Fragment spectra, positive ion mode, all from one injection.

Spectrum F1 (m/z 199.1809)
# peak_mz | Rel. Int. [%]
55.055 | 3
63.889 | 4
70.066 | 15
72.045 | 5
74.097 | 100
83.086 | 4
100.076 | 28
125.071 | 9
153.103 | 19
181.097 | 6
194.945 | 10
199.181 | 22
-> Ion C11H23N2O+, likely [M+H]+ of C11H22N2O; structure open. Retention time: 1.5 min.
Annotated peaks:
  199.181: precursor
  100.076: C5H10NO+ (C6H13N lost)
  83.086: C6H11+
  74.097: C4H12N+
  72.045: C3H6NO+
  70.066: C4H8N+
Candidates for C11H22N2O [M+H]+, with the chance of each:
  3-cyclohexyl-1,1-diethylurea, CCN(CC)C(=O)NC1CCCCC1, p=0.20
  something else, p=0.80

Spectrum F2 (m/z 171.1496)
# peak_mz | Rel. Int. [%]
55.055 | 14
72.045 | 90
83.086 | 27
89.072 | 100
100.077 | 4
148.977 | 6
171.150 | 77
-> Ion C9H19N2O+, likely [M+H]+ of C9H18N2O; structure open. Retention time: 1.5 min.
Annotated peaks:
  171.150: precursor
  89.072: C3H9N2O+ (C6H10 lost)
  83.086: C6H11+ (C3H8N2O lost)
  72.045: C3H6NO+ (C6H13N lost)
  55.055: C4H7+
Candidates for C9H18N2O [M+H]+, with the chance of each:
  3-Cyclohexyl-1,1-dimethylurea, CN(C)C(=O)NC1CCCCC1, p=0.28
  something else, p=0.72

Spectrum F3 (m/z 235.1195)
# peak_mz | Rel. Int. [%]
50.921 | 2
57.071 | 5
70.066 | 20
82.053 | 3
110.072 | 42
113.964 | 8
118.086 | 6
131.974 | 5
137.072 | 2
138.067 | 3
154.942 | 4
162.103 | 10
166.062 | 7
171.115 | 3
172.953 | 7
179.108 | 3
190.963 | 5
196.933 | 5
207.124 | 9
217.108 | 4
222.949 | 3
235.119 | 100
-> [M+H]+ of C11H14N4O2: Cyclo(his-pro), O=C1C(Cc2cnc[nH]2)N=C(O)C2CCCN12. Retention time: 1.3 min.
Annotated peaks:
  235.119: precursor
  217.108: C11H13N4O+ (H2O lost)
  207.124: C10H15N4O+ (CO lost)
  166.062: C7H8N3O2+ (C4H7N lost)
  162.103: C9H12N3+ (C2H3NO2 lost)
  138.067: C6H8N3O+ (C5H7NO lost)
  137.072: C7H9N2O+ (C4H6N2O lost)
  118.086: C5H12NO2+
  110.072: C5H8N3+ histidine immonium
  70.066: C4H8N+ pyrrolinium (proline/pyrrolidine immonium)
  57.071: C4H9+
Candidates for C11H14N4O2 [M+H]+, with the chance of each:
  Cyclo(his-pro), O=C1C(Cc2cnc[nH]2)N=C(O)C2CCCN12, p=0.90
  something else, p=0.10

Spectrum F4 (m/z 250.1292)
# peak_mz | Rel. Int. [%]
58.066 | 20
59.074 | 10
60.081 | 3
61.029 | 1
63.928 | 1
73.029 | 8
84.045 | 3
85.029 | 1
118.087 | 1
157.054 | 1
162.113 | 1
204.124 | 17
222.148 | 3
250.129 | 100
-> Ion formula C10H20NO6+; adduct and structure open. Retention time: 1.1 min.
Annotated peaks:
  250.129: precursor
  204.124: C9H18NO4+ (CH2O2 lost)
  162.113: C7H16NO3+ (C3H4O3 lost)
  118.087: C5H12NO2+
  85.029: C4H5O2+
  84.045: C4H6NO+
  73.029: C3H5O2+
  61.029: C2H5O2+
  60.081: C3H10N+
  58.066: C3H8N+

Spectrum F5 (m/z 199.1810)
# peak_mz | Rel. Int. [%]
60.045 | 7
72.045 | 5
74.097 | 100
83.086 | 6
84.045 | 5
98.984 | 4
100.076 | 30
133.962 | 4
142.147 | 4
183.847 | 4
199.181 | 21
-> Ion C11H23N2O+, likely [M+H]+ of C11H22N2O; structure open. Likely class: Organic carbonic acids and derivatives. Retention time: 1.1 min.
Annotated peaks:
  199.181: precursor
  100.076: C5H10NO+ (C6H13N lost)
  84.045: C4H6NO+
  83.086: C6H11+
  74.097: C4H12N+
  72.045: C3H6NO+
  60.045: C2H6NO+
Candidates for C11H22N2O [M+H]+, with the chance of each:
  3-cyclohexyl-1,1-diethylurea, CCN(CC)C(=O)NC1CCCCC1, p=0.20
  something else, p=0.80

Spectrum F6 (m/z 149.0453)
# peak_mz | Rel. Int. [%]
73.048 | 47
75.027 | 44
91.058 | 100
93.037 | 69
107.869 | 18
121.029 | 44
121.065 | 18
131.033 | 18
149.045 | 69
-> Not annotated. Retention time: 1.2 min.

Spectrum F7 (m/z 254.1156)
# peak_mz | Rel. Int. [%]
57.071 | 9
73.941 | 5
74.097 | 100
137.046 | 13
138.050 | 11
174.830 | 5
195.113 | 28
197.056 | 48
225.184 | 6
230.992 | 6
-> No confident match or formula. Retention time: 1.3 min.

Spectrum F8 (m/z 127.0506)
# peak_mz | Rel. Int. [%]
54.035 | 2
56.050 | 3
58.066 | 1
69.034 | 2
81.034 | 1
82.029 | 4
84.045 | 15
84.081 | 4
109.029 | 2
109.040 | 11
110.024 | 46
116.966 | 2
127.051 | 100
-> [M+H]+, C5H6N2O2, Cc1cnc(O)nc1O, Thymine [level 2]. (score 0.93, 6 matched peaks). Retention time: 1.3 min.
Annotated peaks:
  127.051: precursor
  110.024: C5H4NO2+ (NH3 lost)
  109.040: C5H5N2O+ (H2O lost)
  84.045: C4H6NO+ (HNCO lost)
  82.029: C4H4NO+ (CH3NO lost)
  56.050: C3H6N+ (C2HNO2 lost)
  54.035: C3H4N+ (C2H3NO2 lost)

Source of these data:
Sample origin: Escherichia coli
Instrument: Q Exactive HF
Extract: 80% methanol
Genotype: wild type
Treatment: CutA protein flow injection
Title: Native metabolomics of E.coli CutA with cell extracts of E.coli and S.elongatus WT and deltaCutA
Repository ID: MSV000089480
